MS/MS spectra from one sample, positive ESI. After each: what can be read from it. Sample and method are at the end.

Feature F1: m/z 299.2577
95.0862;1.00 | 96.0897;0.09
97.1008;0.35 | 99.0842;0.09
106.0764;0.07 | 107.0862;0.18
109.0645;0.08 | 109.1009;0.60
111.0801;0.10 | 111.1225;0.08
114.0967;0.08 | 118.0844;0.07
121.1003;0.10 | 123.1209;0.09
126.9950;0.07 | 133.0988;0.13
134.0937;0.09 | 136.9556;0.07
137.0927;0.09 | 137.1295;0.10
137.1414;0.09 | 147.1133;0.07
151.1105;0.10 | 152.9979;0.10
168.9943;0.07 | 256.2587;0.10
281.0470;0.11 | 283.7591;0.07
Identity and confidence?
The ion is C18H35O3+. Estimated probability 0.98. It comes off at 13.0 min.
Assigned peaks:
- m/z 151.1105 C10H15O+ (loss of C8H20O2)
- m/z 121.1003 C9H13+ (loss of C9H22O3)
- m/z 111.0801 C7H11O+ (loss of C11H24O2)
- m/z 109.1009 C8H13+ (loss of C10H22O3)
- m/z 109.0645 C7H9O+ (loss of C11H26O2)
- m/z 107.0862 C8H11+ (loss of C10H24O3)
- m/z 97.1008 C7H13+
- m/z 95.0862 C7H11+

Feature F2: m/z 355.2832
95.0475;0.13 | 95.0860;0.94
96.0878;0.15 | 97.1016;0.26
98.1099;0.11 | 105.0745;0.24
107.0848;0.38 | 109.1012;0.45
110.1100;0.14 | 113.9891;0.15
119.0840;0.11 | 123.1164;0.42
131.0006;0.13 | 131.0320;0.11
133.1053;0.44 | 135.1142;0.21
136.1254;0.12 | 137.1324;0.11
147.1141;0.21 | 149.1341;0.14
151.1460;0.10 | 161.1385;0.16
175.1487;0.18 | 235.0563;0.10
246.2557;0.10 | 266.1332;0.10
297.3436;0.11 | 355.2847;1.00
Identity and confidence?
The ion is C21H39O4+. Estimated probability 0.97. It comes off at 13.3 min.
Assigned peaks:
- m/z 355.2847 precursor
- m/z 175.1487 C13H19+ (loss of C8H20O4)
- m/z 149.1341 C11H17+
- m/z 137.1324 C10H17+
- m/z 123.1164 C9H15+
- m/z 119.0840 C9H11+
- m/z 109.1012 C8H13+
- m/z 107.0848 C8H11+
- m/z 97.1016 C7H13+
- m/z 95.0860 C7H11+
- m/z 95.0475 C6H7O+

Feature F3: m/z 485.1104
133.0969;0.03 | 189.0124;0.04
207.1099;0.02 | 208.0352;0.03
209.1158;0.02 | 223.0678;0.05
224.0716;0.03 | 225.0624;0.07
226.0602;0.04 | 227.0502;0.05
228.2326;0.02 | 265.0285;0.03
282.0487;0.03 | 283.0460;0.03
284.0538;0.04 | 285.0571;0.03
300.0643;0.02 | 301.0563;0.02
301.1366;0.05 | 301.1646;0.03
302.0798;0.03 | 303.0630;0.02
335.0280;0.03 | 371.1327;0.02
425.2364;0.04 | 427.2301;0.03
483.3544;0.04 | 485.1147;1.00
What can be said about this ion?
The ion is C23H21F3N2NaO3S+. This ion alone may not settle the call. Estimated probability 0.90. It comes off at 13.3 min.
Assigned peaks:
- m/z 485.1147 precursor
- m/z 282.0487 C15H8F3NNa+
- m/z 133.0969 C5H13N2O2+

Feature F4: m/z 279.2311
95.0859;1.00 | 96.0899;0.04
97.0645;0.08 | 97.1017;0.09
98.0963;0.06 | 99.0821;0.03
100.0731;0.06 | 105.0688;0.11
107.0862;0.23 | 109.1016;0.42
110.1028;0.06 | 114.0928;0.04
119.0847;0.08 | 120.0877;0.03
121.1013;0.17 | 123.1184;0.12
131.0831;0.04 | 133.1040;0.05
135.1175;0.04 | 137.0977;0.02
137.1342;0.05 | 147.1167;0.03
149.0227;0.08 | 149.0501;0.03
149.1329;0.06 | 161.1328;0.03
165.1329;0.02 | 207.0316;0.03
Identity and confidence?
The ion is C18H31O2+. Estimated probability 1.00. It comes off at 13.3 min.
Assigned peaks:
- m/z 149.1329 C11H17+ (loss of C7H14O2)
- m/z 137.1342 C10H17+ (loss of C8H14O2)
- m/z 135.1175 C10H15+ (loss of C8H16O2)
- m/z 123.1184 C9H15+ (loss of C9H16O2)
- m/z 121.1013 C9H13+ (loss of C9H18O2)
- m/z 119.0847 C9H11+ (loss of C9H20O2)
- m/z 109.1016 C8H13+ (loss of C10H18O2)
- m/z 107.0862 C8H11+ (loss of C10H20O2)
- m/z 105.0688 C8H9+ (loss of C10H22O2)
- m/z 97.1017 C7H13+ (loss of C11H18O2)
- m/z 97.0645 C6H9O+ (loss of C12H22O)
- m/z 95.0859 C7H11+ (loss of C11H20O2)

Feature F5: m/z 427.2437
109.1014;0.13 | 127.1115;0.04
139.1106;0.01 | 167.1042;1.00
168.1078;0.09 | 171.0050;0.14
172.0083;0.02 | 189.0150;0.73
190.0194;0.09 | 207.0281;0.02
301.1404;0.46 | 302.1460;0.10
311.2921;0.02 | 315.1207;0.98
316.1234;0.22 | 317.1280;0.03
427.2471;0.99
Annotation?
C24H36NaO5+; most likely C24H36O5 as [M+Na]+. No structure assigned. Estimated probability 0.97. It comes off at 13.5 min.
Chance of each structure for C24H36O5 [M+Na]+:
- CCCCC(CC)COC(=O)c1ccccc1C(=O)OCC(CC)CCC(C)=O (in silico), p=0.08
- 2-O-octanoyl 1-O-octyl benzene-1,2-dicarboxylate, CCCCCCCCOC(=O)c1ccccc1C(=O)OC(=O)CCCCCCC, p=0.05
- not listed, p=0.87
Assigned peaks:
- m/z 427.2471 precursor
- m/z 315.1207 C16H20NaO5+ (loss of C8H16)
- m/z 189.0150 C8H6NaO4+
- m/z 167.1042 C8H16NaO2+
- m/z 127.1115 C8H15O+
- m/z 109.1014 C8H13+

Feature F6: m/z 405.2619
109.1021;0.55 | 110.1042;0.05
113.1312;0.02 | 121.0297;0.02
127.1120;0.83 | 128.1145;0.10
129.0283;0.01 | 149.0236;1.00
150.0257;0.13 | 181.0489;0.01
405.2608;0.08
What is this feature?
C24H37O5+; most likely C24H36O5 as [M+H]+. No structure assigned. Estimated probability 0.96. It comes off at 13.5 min.
Assigned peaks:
- m/z 405.2608 precursor
- m/z 149.0236 C8H5O3+
- m/z 127.1120 C8H15O+
- m/z 109.1021 C8H13+

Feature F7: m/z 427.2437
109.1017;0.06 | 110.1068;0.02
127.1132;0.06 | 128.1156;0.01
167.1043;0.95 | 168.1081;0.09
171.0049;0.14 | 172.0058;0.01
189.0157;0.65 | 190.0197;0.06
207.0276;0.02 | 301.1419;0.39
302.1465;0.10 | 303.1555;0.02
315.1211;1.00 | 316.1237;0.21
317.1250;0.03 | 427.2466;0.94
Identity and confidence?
C24H36NaO5+; most likely C24H36O5 as [M+Na]+. No structure assigned. Class: Benzene and substituted derivatives. Estimated probability 0.97. It comes off at 13.6 min.
Chance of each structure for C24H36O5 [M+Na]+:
- CCCCC(CC)COC(=O)c1ccccc1C(=O)OCC(CC)CCC(C)=O (in silico), p=0.08
- 2-O-octanoyl 1-O-octyl benzene-1,2-dicarboxylate, CCCCCCCCOC(=O)c1ccccc1C(=O)OC(=O)CCCCCCC, p=0.05
- not listed, p=0.87
Assigned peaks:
- m/z 427.2466 precursor
- m/z 315.1211 C16H20NaO5+ (loss of C8H16)
- m/z 189.0157 C8H6NaO4+
- m/z 167.1043 C8H16NaO2+
- m/z 127.1132 C8H15O+
- m/z 109.1017 C8H13+

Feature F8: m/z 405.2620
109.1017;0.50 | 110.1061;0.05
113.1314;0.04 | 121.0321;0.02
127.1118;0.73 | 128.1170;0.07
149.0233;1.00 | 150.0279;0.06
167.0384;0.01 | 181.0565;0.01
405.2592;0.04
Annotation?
C24H37O5+; most likely C24H36O5 as [M+H]+. No structure assigned. Estimated probability 0.96. It comes off at 13.6 min.
Assigned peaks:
- m/z 405.2592 precursor
- m/z 149.0233 C8H5O3+
- m/z 127.1118 C8H15O+
- m/z 109.1017 C8H13+

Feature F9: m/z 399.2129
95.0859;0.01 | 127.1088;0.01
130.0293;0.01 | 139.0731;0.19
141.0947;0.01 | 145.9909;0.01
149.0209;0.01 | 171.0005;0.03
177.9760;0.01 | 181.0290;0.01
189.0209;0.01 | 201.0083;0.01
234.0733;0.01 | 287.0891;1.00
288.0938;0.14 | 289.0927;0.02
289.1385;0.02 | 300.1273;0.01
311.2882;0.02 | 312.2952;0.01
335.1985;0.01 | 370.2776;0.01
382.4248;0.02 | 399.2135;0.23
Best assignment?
The ion is C22H32NaO5+. Estimated probability 0.93. It comes off at 13.6 min.
Assigned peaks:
- m/z 399.2135 precursor
- m/z 287.0891 C14H16NaO5+ (loss of C8H16)
- m/z 139.0731 C6H12NaO2+

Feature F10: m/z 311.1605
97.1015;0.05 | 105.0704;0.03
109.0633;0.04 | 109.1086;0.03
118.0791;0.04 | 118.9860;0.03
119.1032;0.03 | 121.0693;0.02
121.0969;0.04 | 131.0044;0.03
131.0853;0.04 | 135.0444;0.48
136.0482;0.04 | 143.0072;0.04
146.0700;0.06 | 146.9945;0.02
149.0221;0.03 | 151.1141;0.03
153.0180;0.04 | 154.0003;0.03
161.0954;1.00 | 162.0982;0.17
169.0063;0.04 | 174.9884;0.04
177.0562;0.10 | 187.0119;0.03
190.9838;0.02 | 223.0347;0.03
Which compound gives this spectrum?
C20H22O3, seen as [M+H]+; assigned to Avobenzone, COc1ccc(C(=O)CC(=O)c2ccc(C(C)(C)C)cc2)cc1. Class: Linear 1,3-diarylpropanoids. Estimated probability 0.92. It comes off at 13.6 min.
Chance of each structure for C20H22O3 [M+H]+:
- Avobenzone, COc1ccc(C(=O)CC(=O)c2ccc(C(C)(C)C)cc2)cc1, p=0.92
- not listed, p=0.08
Assigned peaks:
- m/z 177.0562 C10H9O3+ (*C(=O)CC(=O)c1ccc(OC)cc1)
- m/z 161.0954 C11H13O+ (*C(=O)c1ccc(C(C)(C)C)cc1)
- m/z 135.0444 C8H7O2+ methylenedioxybenzyl or methoxybenzoyl
- m/z 131.0853 C10H11+ (loss of C10H12O3)
- m/z 97.1015 C7H13+

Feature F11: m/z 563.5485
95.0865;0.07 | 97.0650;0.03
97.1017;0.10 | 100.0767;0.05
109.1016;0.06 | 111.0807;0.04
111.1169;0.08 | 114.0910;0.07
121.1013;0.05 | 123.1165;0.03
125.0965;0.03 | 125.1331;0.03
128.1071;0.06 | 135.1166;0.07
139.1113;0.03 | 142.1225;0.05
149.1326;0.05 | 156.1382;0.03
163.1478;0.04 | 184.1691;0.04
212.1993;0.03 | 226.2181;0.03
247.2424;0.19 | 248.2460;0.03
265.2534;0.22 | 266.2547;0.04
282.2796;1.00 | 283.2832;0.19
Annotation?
The ion is C36H71N2O2+. Estimated probability 0.98. It comes off at 13.6 min.
Assigned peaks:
- m/z 282.2796 C18H36NO+
- m/z 265.2534 C18H33O+
- m/z 247.2424 C18H31+
- m/z 149.1326 C11H17+
- m/z 142.1225 C8H16NO+
- m/z 135.1166 C10H15+
- m/z 128.1071 C7H14NO+
- m/z 121.1013 C9H13+
- m/z 114.0910 C6H12NO+
- m/z 111.1169 C8H15+
- m/z 111.0807 C7H11O+
- m/z 109.1016 C8H13+
- m/z 100.0767 C5H10NO+
- m/z 97.1017 C7H13+
- m/z 95.0865 C7H11+

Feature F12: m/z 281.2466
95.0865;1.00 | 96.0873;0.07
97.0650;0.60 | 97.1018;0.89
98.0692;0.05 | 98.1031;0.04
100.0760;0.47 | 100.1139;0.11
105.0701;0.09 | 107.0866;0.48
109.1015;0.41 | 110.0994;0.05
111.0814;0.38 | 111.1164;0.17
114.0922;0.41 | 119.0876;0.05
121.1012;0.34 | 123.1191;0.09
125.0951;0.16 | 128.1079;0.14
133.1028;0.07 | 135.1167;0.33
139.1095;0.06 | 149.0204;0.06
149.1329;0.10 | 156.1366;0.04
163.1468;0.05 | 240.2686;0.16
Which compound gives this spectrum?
The ion is C18H33O2+. Estimated probability 0.99. It comes off at 13.9 min.
Assigned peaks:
- m/z 163.1468 C12H19+ (loss of C6H14O2)
- m/z 149.1329 C11H17+ (loss of C7H16O2)
- m/z 135.1167 C10H15+ (loss of C8H18O2)
- m/z 133.1028 C10H13+ (loss of C8H20O2)
- m/z 125.0951 C8H13O+ (loss of C10H20O)
- m/z 121.1012 C9H13+ (loss of C9H20O2)
- m/z 111.1164 C8H15+ (loss of C10H18O2)
- m/z 111.0814 C7H11O+ (loss of C11H22O)
- m/z 109.1015 C8H13+ (loss of C10H20O2)
- m/z 107.0866 C8H11+ (loss of C10H22O2)
- m/z 105.0701 C8H9+ (loss of C10H24O2)
- m/z 97.1018 C7H13+ (loss of C11H20O2)
- m/z 97.0650 C6H9O+ (loss of C12H24O)
- m/z 95.0865 C7H11+ (loss of C11H22O2)

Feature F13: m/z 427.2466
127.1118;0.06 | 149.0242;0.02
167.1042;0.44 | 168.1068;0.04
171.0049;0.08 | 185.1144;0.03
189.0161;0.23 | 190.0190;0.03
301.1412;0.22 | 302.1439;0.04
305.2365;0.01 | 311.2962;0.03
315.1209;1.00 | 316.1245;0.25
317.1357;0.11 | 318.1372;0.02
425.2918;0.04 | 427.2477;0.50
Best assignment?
C24H36NaO5+; most likely C24H36O5 as [M+Na]+. No structure assigned. Class: Benzene and substituted derivatives. Estimated probability 0.95. It comes off at 13.9 min.
Chance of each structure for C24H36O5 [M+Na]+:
- CCCCC(CC)COC(=O)c1ccccc1C(=O)OCC(CC)CCC(C)=O (in silico), p=0.08
- 2-O-octanoyl 1-O-octyl benzene-1,2-dicarboxylate, CCCCCCCCOC(=O)c1ccccc1C(=O)OC(=O)CCCCCCC, p=0.05
- not listed, p=0.87
Assigned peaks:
- m/z 427.2477 precursor
- m/z 315.1209 C16H20NaO5+ (loss of C8H16)
- m/z 167.1042 C8H16NaO2+
- m/z 127.1118 C8H15O+

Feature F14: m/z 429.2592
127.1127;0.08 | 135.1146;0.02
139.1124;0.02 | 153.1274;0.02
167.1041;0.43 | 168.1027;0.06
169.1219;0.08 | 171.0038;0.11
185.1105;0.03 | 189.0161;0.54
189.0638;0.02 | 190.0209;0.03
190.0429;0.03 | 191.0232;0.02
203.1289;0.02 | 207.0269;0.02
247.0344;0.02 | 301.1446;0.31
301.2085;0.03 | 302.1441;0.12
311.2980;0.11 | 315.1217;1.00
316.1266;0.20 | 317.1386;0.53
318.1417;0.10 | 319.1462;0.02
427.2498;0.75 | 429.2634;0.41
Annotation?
C24H38NaO5+; most likely C24H38O5 as [M+Na]+. No structure assigned. Estimated probability 0.94. It comes off at 14.0 min.
Assigned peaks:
- m/z 429.2634 precursor
- m/z 317.1386 C16H22NaO5+ (loss of C8H16)
- m/z 315.1217 C16H20NaO5+ (loss of C8H18)
- m/z 301.1446 C16H22NaO4+ (loss of C8H16O)
- m/z 167.1041 C8H16NaO2+
- m/z 127.1127 C8H15O+

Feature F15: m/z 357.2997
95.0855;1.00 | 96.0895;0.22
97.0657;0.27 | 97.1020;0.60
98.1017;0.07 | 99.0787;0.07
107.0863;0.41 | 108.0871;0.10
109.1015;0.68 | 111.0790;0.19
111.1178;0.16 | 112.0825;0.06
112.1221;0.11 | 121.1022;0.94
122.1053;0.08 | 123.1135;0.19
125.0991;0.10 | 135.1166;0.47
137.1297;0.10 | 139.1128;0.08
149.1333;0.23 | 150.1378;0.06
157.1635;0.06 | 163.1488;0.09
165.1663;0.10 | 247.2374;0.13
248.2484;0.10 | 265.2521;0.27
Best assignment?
C21H41O4+; most likely C21H40O4 as [M+H]+. No structure assigned. Estimated probability 0.95. It comes off at 14.0 min.
Assigned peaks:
- m/z 265.2521 C18H33O+ (loss of C3H8O3)
- m/z 163.1488 C12H19+ (loss of C9H22O4)
- m/z 149.1333 C11H17+
- m/z 139.1128 C9H15O+
- m/z 135.1166 C10H15+
- m/z 121.1022 C9H13+
- m/z 111.1178 C8H15+
- m/z 111.0790 C7H11O+
- m/z 109.1015 C8H13+
- m/z 107.0863 C8H11+
- m/z 99.0787 C6H11O+
- m/z 97.1020 C7H13+
- m/z 97.0657 C6H9O+
- m/z 95.0855 C7H11+

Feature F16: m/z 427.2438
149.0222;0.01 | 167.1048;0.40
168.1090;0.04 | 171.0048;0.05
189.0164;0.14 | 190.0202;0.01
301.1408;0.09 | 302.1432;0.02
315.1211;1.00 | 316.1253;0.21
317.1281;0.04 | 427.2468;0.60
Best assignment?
C24H36NaO5+; most likely C24H36O5 as [M+Na]+. No structure assigned. Estimated probability 0.95. It comes off at 14.0 min.
Chance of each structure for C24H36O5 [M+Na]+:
- CCCCC(CC)COC(=O)c1ccccc1C(=O)OCC(CC)CCC(C)=O (in silico), p=0.08
- 2-O-octanoyl 1-O-octyl benzene-1,2-dicarboxylate, CCCCCCCCOC(=O)c1ccccc1C(=O)OC(=O)CCCCCCC, p=0.05
- not listed, p=0.87
Assigned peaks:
- m/z 427.2468 precursor
- m/z 315.1211 C16H20NaO5+ (loss of C8H16)

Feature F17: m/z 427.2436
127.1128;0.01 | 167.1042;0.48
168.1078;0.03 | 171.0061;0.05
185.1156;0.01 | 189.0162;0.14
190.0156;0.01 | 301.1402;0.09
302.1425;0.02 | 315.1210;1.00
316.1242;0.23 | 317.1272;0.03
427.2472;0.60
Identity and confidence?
C24H36NaO5+; most likely C24H36O5 as [M+Na]+. No structure assigned. Estimated probability 0.95. It comes off at 14.0 min.
Chance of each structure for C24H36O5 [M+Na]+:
- CCCCC(CC)COC(=O)c1ccccc1C(=O)OCC(CC)CCC(C)=O (in silico), p=0.08
- 2-O-octanoyl 1-O-octyl benzene-1,2-dicarboxylate, CCCCCCCCOC(=O)c1ccccc1C(=O)OC(=O)CCCCCCC, p=0.05
- not listed, p=0.87
Assigned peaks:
- m/z 427.2472 precursor
- m/z 315.1210 C16H20NaO5+ (loss of C8H16)
- m/z 167.1042 C8H16NaO2+

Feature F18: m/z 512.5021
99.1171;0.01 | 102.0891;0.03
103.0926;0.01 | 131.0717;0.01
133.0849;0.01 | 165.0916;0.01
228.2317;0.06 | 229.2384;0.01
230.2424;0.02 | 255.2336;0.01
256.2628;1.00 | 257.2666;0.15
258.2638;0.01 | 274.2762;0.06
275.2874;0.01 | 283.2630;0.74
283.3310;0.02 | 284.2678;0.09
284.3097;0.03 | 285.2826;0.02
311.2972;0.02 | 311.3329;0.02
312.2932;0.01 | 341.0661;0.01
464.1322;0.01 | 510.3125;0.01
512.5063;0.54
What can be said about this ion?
The ion is C32H66NO3+. Estimated probability 0.99. It comes off at 14.3 min.
Assigned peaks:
- m/z 512.5063 precursor
- m/z 283.2630 C18H35O2+
- m/z 274.2762 C16H36NO2+
- m/z 256.2628 C16H34NO+
- m/z 228.2317 C14H30NO+

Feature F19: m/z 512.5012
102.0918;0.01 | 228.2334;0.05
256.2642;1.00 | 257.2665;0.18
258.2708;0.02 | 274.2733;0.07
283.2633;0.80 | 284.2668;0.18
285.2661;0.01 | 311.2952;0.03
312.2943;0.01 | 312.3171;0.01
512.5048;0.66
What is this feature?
The ion is C32H66NO3+. Estimated probability 0.99. It comes off at 14.3 min.
Assigned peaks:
- m/z 512.5048 precursor
- m/z 283.2633 C18H35O2+
- m/z 274.2733 C16H36NO2+
- m/z 256.2642 C16H34NO+
- m/z 228.2334 C14H30NO+

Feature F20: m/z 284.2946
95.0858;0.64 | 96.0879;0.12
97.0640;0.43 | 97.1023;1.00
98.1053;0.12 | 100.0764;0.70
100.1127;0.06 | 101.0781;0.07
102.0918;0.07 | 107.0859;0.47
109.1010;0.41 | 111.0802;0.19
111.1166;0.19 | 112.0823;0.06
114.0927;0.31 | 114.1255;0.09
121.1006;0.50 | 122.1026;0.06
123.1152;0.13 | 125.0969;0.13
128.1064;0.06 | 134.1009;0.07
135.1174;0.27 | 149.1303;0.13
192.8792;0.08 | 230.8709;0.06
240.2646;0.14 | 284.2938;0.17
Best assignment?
C18H38NO+; most likely C18H37NO as [M+H]+. No structure assigned. Estimated probability 0.94. It comes off at 14.3 min.
Assigned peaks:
- m/z 284.2938 precursor
- m/z 135.1174 C10H15+ (loss of C8H23NO)
- m/z 128.1064 C7H14NO+ (loss of C11H24)
- m/z 125.0969 C8H13O+ (loss of C10H25N)
- m/z 123.1152 C9H15+ (loss of C9H23NO)
- m/z 121.1006 C9H13+ (loss of C9H25NO)
- m/z 114.0927 C6H12NO+ (loss of C12H26)
- m/z 111.1166 C8H15+ (loss of C10H23NO)
- m/z 111.0802 C7H11O+ (loss of C11H27N)
- m/z 109.1010 C8H13+ (loss of C10H25NO)
- m/z 107.0859 C8H11+ (loss of C10H27NO)
- m/z 102.0918 C5H12NO+ (loss of C13H26)
- m/z 100.1127 C6H14N+ (loss of C12H24O)
- m/z 100.0764 C5H10NO+ (loss of C13H28)
- m/z 97.1023 C7H13+ (loss of C11H25NO)
- m/z 97.0640 C6H9O+ (loss of C12H29N)
- m/z 95.0858 C7H11+ (loss of C11H27NO)

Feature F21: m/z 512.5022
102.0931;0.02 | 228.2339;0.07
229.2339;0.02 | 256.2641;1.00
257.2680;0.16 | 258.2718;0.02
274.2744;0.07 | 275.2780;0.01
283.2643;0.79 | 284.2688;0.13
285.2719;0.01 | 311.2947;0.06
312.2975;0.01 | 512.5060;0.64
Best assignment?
The ion is C32H66NO3+. Estimated probability 0.99. It comes off at 14.3 min.
Assigned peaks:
- m/z 512.5060 precursor
- m/z 311.2947 C20H39O2+
- m/z 283.2643 C18H35O2+
- m/z 274.2744 C16H36NO2+
- m/z 256.2641 C16H34NO+
- m/z 228.2339 C14H30NO+

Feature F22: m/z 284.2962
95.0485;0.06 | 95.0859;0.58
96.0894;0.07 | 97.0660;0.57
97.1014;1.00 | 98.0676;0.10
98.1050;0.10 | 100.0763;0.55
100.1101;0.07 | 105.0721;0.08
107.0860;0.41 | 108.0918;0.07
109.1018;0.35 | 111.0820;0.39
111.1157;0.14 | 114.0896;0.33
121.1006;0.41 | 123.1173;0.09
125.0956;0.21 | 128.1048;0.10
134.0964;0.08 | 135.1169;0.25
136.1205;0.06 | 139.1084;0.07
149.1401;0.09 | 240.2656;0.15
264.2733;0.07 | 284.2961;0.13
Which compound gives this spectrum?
C18H38NO+; most likely C18H37NO as [M+H]+. No structure assigned. Estimated probability 0.93. It comes off at 14.3 min.
Assigned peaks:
- m/z 284.2961 precursor
- m/z 135.1169 C10H15+ (loss of C8H23NO)
- m/z 125.0956 C8H13O+ (loss of C10H25N)
- m/z 123.1173 C9H15+ (loss of C9H23NO)
- m/z 121.1006 C9H13+ (loss of C9H25NO)
- m/z 114.0896 C6H12NO+ (loss of C12H26)
- m/z 111.1157 C8H15+ (loss of C10H23NO)
- m/z 111.0820 C7H11O+ (loss of C11H27N)
- m/z 109.1018 C8H13+ (loss of C10H25NO)
- m/z 107.0860 C8H11+ (loss of C10H27NO)
- m/z 100.0763 C5H10NO+ (loss of C13H28)
- m/z 97.1014 C7H13+ (loss of C11H25NO)
- m/z 97.0660 C6H9O+ (loss of C12H29N)
- m/z 95.0859 C7H11+ (loss of C11H27NO)

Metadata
Species: Penicillium solitum
MS platform: compact
Preparation in this study: Cultures grown on Cheese Curd Agar, extracted with acetonitrile, analysed by LC-MS/MS on a Bruker compact instrument.
Genotype: laeA knockout
Method: LC-MS/MS, Bruker compact
Extract: acetonitrile
Medium: Cheese Curd Agar
Data set: 20200304 WT laeA P.solitum extracts
